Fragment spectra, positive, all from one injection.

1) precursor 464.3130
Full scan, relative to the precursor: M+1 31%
	292.2997; 100 = C20H38N+
	310.3102; 43 = C20H40NO+
	293.3029; 12
	85.0289; 12 = C4H5O2+
	184.0735; 10 = C5H15NO4P+
	446.3024; 8 = C23H45NO5P+
	95.0859; 8 = C7H11+
	390.2755; 7
	81.0706; 6 = C6H9+
	155.0101; 6 = C3H8O5P+
	311.3126; 5
	109.1016; 5 = C8H13+
	84.0813; 4
	98.9844; 3
	60.0815; 3
	83.0860; 3
	67.0549; 3
	69.0706; 3
-> C23H47NO6P+; most likely C23H46NO6P as [M+H]+. No structure assigned. RT 786 s. Energy setting: 30.
Structure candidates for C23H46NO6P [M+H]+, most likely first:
- CCCCCC=CCC=CCCCCCCCCNCCOP(=O)(O)OCC(O)CO (in silico), p=13%
- none of these, p=87%

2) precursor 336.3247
	102.0916; 100 = C5H12NO+
	123.1169; 81 = C9H15+
	81.0703; 65 = C6H9+
	95.0858; 51 = C7H11+
	202.1072; 39
	283.2626; 34
	69.0705; 27 = C5H9+
	109.1013; 26 = C8H13+
	67.0549; 24 = C5H7+
	97.1015; 24 = C7H13+
	83.0860; 23 = C6H11+
	302.1961; 23
	319.2989; 17 = C22H39O+
	57.0706; 15 = C4H9+
	121.1013; 14 = C9H13+
	62.0607; 13 = C2H8NO+
	84.0812; 12 = C5H10N+
	193.1383; 10
-> Ion formula C22H42NO+; adduct and structure open. RT 788 s. Energy setting: 30.

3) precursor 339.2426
	241.1333; 100 = C15H17N2O+
	309.2322; 16 = C21H29N2+
	339.2430; 16 = C22H31N2O+ (precursor)
	211.1228; 13 = C14H15N2+
	283.1690; 8
	227.1178; 3
	240.1250; 3
	69.0705; 2
	57.0706; 2
	95.0859; 2
	83.0859; 2
-> Ion formula C22H31N2O+; adduct and structure open. RT 785 s. Energy setting: 30.

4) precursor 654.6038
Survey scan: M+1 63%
	60.0451; 100 = C2H6NO+
	262.2528; 85 = C18H32N+
	184.0733; 50 = C9H12O4+•
	280.2630; 50 = C18H34NO+
	104.1071; 43 = C5H14NO+
	298.2741; 32 = C18H36NO2+
	86.0968; 30 = C5H12N+
	95.0860; 17 = C7H11+
	502.3299; 14
	81.0705; 14 = C6H9+
	636.5920; 14 = C40H78NO4+
	121.1014; 13 = C9H13+
	263.2366; 11 = C18H31O+
	478.3276; 10
	71.0861; 10 = C5H11+
	109.1017; 9 = C8H13+
	618.5794; 9
	69.0705; 8 = C5H9+
-> Formula only (level 4): ion C40H80NO5+; adduct uncertain. RT 784 s. Energy setting: 30.

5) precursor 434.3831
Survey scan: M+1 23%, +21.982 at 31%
	434.3835; 100 = C24H52NO5+ (precursor)
	328.3205; 58 = C20H42NO2+
	372.3467; 31 = C22H46NO3+
	329.3236; 8
	373.3496; 5
	184.0733; 3
	132.1017; 2
	146.1175; 1
-> Ion formula C24H52NO5+; adduct and structure open. RT 776 s. Energy setting: 30.

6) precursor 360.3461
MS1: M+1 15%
	360.3468; 100 = C21H46NO3+ (precursor)
	270.2789; 38 = C17H36NO+
	88.0761; 13 = C4H10NO+
	150.1123; 10 = C6H16NO3+
	298.3095; 8
	60.0451; 7 = C2H6NO+
	288.2893; 6 = C17H38NO2+
	342.3359; 5 = C21H44NO2+
	271.2820; 4
	71.0862; 4 = C5H11+
	57.0706; 4 = C4H9+
	85.1017; 3 = C6H13+
	282.2797; 3 = C18H36NO+
	102.0917; 2 = C5H12NO+
	126.0221; 2
	184.0736; 2
	70.0658; 2 = C4H8N+
	81.0705; 2 = C6H9+
-> Ion formula C21H46NO3+; adduct and structure open. RT 776 s. Energy setting: 30.
Structure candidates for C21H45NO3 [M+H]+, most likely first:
- CCCCCCCCCCCCCCCN(CCO)CCOCCO (in silico), p=14%
- none of these, p=86%

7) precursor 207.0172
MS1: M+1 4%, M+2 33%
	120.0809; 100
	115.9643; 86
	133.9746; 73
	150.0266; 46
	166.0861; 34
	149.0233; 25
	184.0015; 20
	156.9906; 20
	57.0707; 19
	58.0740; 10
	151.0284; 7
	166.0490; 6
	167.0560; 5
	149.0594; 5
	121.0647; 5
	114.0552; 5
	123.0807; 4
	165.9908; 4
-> Unassigned. RT 779 s. Energy setting: 30.

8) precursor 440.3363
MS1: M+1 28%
	85.0289; 100 = C4H5O2+
	184.0732; 52 = C9H12O4+•
	440.3316; 28
	60.0815; 19 = C3H10N+
	62.0608; 17 = C2H8NO+
	81.0705; 15 = C6H9+
	95.0859; 14 = C7H11+
	75.0446; 13 = C3H7O2+
	145.0494; 11 = C6H9O4+
	71.0862; 11 = C5H11+
	267.2870; 10
	69.0706; 10 = C5H9+
	109.1015; 10 = C8H13+
	67.0549; 10 = C5H7+
	86.0969; 9 = C5H12N+
	121.1012; 9 = C9H13+
	57.0706; 8 = C4H9+
	83.0860; 8 = C6H11+
-> Fragments are those of a acylcarnitine. Mass fits CAR 18:2;O, C25H45NO5, as [M+H]+. Only the carbons, unsaturation and extra oxygens of the chain are known. RT 782 s. Energy setting: 30.

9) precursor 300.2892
	282.2790; 100 = C18H36NO+
	300.2895; 29 = C18H38NO2+ (precursor)
	283.2825; 13
	244.2632; 10
	100.0760; 6
	60.0451; 4 = C2H6NO+
	57.0706; 4 = C4H9+
	62.0607; 3
	118.1227; 3
	252.2681; 3 = C17H34N+
	86.0604; 3
	71.0862; 3 = C5H11+
-> Tentative: SPB 18:1;O2 (C18H37NO2, [M+H]+). RT 782 s. Energy setting: 30.

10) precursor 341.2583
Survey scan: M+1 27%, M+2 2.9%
	228.1254; 100 = C14H16N2O+•
	296.2243; 69 = C20H28N2+•
	241.1332; 69 = C15H17N2O+
	341.2582; 37 = C22H33N2O+ (precursor)
	242.1364; 25
	229.1317; 20
	197.1071; 17 = C13H13N2+
	211.1227; 12 = C14H15N2+
	297.2273; 10
	184.0993; 9
	309.2323; 8 = C21H29N2+
	310.2358; 5
	71.0861; 4
	212.1259; 3
	57.0706; 3
-> C22H33N2O+; most likely C22H32N2O as [M+H]+. No structure assigned. RT 772 s. Energy setting: 30.

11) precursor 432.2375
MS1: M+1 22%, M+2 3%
	105.0701; 100 = C8H9+
	121.0649; 31 = C8H9O+
	184.0732; 8
	129.0546; 6 = C6H9O3+
	69.0341; 6 = C4H5O+
	147.0651; 6 = C6H11O4+
	396.3106; 5
	106.0734; 4
	111.0443; 3
	414.3725; 3
	366.3002; 3
	167.0705; 3
-> C24H34NO6+; most likely C24H30O6 as [M+NH4]+. No structure assigned. RT 783 s. Energy setting: 30.

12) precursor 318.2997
	106.0866; 100
	107.0899; 29
	88.0761; 28
	57.0707; 27 = C4H9+
	71.0861; 23 = C5H11+
	85.1016; 15 = C6H13+
	89.0794; 9
	70.0657; 8
	86.1050; 8
	72.0894; 7
	58.0740; 6
	256.2624; 5
	108.0908; 5
	240.0992; 4
	95.0860; 4
	256.0246; 4
	299.3144; 4
	314.0291; 3
-> Ion formula C18H40NO3+; adduct and structure open. RT 780 s. Energy setting: 30.

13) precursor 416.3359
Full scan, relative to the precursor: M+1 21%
	85.0288; 100 = C4H5O2+
	416.3366; 40 = C23H46NO5+ (precursor)
	145.0495; 16 = C6H9O4+
	60.0815; 14 = C3H10N+
	184.0732; 10 = C9H12O4+•
	95.0858; 4 = C7H11+
	298.3084; 4
	103.0392; 3
	81.0705; 3
	144.1017; 3
	83.0861; 3
	109.1012; 3
	339.2513; 2
	57.0707; 2
	155.0102; 2
	375.2097; 2
	123.1168; 2
	86.0967; 2
-> Level 3: CAR 16:0;O | C23H45NO5 | [M+H]+. RT 787 s. Energy setting: 30.

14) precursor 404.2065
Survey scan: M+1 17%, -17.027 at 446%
	105.0702; 100 = C8H9+
	121.0649; 46 = C8H9O+
	69.0341; 12 = C4H5O+
	129.0547; 9 = C6H9O3+
	147.0651; 8 = C6H11O4+
	184.0735; 7
	271.2822; 7
	111.0444; 5 = C6H7O2+
	93.0702; 4 = C7H9+
	106.0734; 4
	85.0288; 3
	83.0497; 3
	119.0489; 3
	81.0340; 2
	99.0445; 2
	122.0685; 2
	270.2795; 2
-> C22H30NO6+; most likely C22H26O6 as [M+NH4]+. No structure assigned. RT 782 s. Energy setting: 30.
Structure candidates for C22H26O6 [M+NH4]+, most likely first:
- Cc1ccc(C2OC3COC(c4ccc(C)cc4)OC3C(C(O)CO)O2)cc1, p=47%
- Cc1ccc(C2OCC(C(O)C(O)C3COC(c4ccc(C)cc4)O3)O2)cc1, p=9%
- Cc1ccccc1C1OC2COC(c3ccccc3C)OC2C(C(O)CO)O1, p=4%
- Cc1ccc(C2OCC(C3OC(c4ccc(C)cc4)OC3C(O)CO)O2)cc1, p=3%
- none of these, p=37%

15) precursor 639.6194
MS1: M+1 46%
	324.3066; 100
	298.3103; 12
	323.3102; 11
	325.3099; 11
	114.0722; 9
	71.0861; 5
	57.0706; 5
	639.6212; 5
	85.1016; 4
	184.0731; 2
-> Unknown. RT 786 s. Energy setting: 30.

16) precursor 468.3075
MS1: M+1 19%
	104.1073; 100 = C5H14NO+
	327.2890; 61 = C20H39O3+
	184.0734; 25 = C5H15NO4P+
	62.0608; 12 = C2H8NO+
	328.2922; 10
	86.0970; 9 = C5H12N+
	155.0105; 9 = C3H8O5P+
	296.2945; 8 = C19H38NO+
	71.0861; 7 = C5H11+
	57.0706; 6 = C4H9+
	81.0704; 5 = C6H9+
	95.0860; 5 = C7H11+
	109.1013; 4 = C8H13+
	124.9997; 4 = C2H6O4P+
	97.1014; 4
	85.1018; 3
	313.2750; 2
	83.0861; 2
-> Ion formula C22H47NO7P+; adduct and structure open. RT 778 s. Energy setting: 30.

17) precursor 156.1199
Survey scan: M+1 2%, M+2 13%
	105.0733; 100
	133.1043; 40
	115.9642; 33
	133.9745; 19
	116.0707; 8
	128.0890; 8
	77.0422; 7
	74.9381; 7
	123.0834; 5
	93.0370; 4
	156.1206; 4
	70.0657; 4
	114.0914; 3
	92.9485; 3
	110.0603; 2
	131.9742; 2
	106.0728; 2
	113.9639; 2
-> Unknown. RT 778 s. Energy setting: 30.

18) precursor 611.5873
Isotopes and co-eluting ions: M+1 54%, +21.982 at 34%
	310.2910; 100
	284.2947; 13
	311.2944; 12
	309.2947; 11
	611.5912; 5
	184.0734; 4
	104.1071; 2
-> Unassigned. RT 775 s. Energy setting: 30.

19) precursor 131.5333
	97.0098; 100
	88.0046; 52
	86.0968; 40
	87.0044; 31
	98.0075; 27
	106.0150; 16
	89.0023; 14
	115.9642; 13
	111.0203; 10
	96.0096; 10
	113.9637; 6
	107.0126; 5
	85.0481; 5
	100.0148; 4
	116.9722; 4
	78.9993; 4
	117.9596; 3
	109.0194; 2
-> No confident match or formula. RT 774 s. Energy setting: 30.

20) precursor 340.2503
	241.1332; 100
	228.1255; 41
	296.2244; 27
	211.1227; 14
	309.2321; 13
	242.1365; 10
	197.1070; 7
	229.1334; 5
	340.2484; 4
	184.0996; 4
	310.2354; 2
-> Unknown. RT 773 s. Energy setting: 30.

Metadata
Organism: Mus musculus
Instrument: Thermo Q Exactive Orbitrap
Study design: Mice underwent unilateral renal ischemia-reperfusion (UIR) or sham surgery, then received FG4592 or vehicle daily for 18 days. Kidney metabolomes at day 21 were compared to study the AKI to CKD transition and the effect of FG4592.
Method: positive mode
Time: day 21 after surgery
Strain: C57BL/6
Treatment: sham surgery
Material: kidney
Study: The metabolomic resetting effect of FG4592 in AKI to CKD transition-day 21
